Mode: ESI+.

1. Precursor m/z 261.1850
67.0546 26 C5H7+
79.0544 27 C6H7+
81.0700 32 C6H9+
91.0542 55 C7H7+
93.0699 29 C7H9+
95.0855 30 C7H11+
105.0699 43 C8H9+
119.0855 51 C9H11+
121.1012 26
131.0855 44
133.1011 45
145.1012 40
159.1168 27 C12H15+
261.1853 100 C17H25O2+ (precursor)
Best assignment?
Composition C17H25O2+; not identified further. Estimated probability 0.99. RT 309 s.

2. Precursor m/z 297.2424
55.0547 43 C4H7+
69.0702 79 C5H9+
81.0701 53 C6H9+
83.0857 100 C6H11+
93.0699 63 C7H9+
95.0855 78 C7H11+
97.1012 33 C7H13+
107.0855 69 C8H11+
111.0441 38 C6H7O2+
121.1012 35
135.1168 36 C10H15+
233.2264 34 C17H29+ (loss of CH2O2 + H2O)
279.2319 99 C18H31O2+ (loss of H2O)
297.2416 52 C18H33O3+ (precursor)
Best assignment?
Composition C18H33O3+; not identified further. Estimated probability 1.00. RT 310 s.

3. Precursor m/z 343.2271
67.0546 26 C5H7+
79.0545 26 C6H7+
81.0701 38 C6H9+
91.0542 24 C7H7+
93.0699 32 C7H9+
95.0855 29 C7H11+
105.0699 28 C8H9+
117.0700 23 C9H9+
131.0855 34
143.0854 25 C11H11+
145.1012 26
157.1011 26 C12H13+
325.2157 51 C22H29O2+ (loss of H2O)
343.2267 100 C22H31O3+ (precursor)
What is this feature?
Composition C22H31O3+; not identified further. Estimated probability 1.00. RT 310 s.

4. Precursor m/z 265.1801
67.0546 12 C5H7+
79.0544 6 C6H7+
81.0700 22 C6H9+
93.0699 12 C7H9+
95.0856 20 C7H11+
107.0856 14 C8H11+
109.1012 14 C8H13+
121.1012 10
123.0805 6 C8H11O+
131.0854 6
135.0804 6
135.1167 6 C10H15+
149.0961 8 C10H13O+
265.1800 100 C16H25O3+ (precursor)
Best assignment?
Composition C16H25O3+; not identified further. Estimated probability 1.00. RT 311 s.

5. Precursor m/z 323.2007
79.0545 18 C6H7+
81.0701 30 C6H9+
91.0543 17 C7H7+
93.0699 22 C7H9+
95.0855 20 C7H11+
105.0700 23 C8H9+
107.0856 18 C8H11+
109.0649 23 C7H9O+
119.0855 18 C9H11+
131.0856 18
133.1012 17
181.1011 17 C14H13+
305.1893 21 C22H25O+ (loss of H2O)
323.1999 100 C22H27O2+ (precursor)
Which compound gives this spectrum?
Composition C22H27O2+; not identified further. Estimated probability 1.00. RT 312 s.

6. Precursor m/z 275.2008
79.0544 11 C6H7+
81.0701 15 C6H9+
91.0543 17 C7H7+
93.0699 13 C7H9+
105.0699 26 C8H9+
119.0856 23 C9H11+
131.0856 14
133.1012 25
145.1012 13
147.1168 21 C11H15+
149.0962 11 C10H13O+
159.1169 13 C12H15+
257.1899 11 C18H25O+ (loss of H2O)
275.2007 100 C18H27O2+ (precursor)
What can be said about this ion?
Composition C18H27O2+; not identified further. Estimated probability 1.00. RT 312 s.

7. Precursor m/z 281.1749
67.0545 17 C5H7+
79.0544 13 C6H7+
81.0700 25 C6H9+
93.0699 12 C7H9+
95.0855 17 C7H11+
107.0855 22 C8H11+
109.1013 11 C8H13+
119.0855 13 C9H11+
133.1013 13
137.0597 100 C8H9O2+
185.1324 11 C14H17+ (loss of C2H8O4)
249.1484 28 C15H21O3+ (loss of CH4O)
263.1791 13
267.1590 27 C15H23O4+ (loss of CH2)
What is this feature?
Composition C16H25O4+; not identified further. Estimated probability 0.99. RT 313 s.

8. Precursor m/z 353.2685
57.0340 44 C3H5O+
57.0704 69 C4H9+
67.0546 84 C5H7+
69.0702 64 C5H9+
79.0544 50 C6H7+
81.0700 100 C6H9+
93.0699 70 C7H9+
95.0856 80 C7H11+
107.0855 53 C8H11+
109.1012 51 C8H13+
119.0856 40 C9H11+
121.1012 54
131.0855 44
135.1167 49 C10H15+
Identity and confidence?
Composition C21H37O4+; not identified further. Estimated probability 1.00. RT 313 s.

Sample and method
Source given for the study: environmental samples
Acquired on: Q Exactive
Method: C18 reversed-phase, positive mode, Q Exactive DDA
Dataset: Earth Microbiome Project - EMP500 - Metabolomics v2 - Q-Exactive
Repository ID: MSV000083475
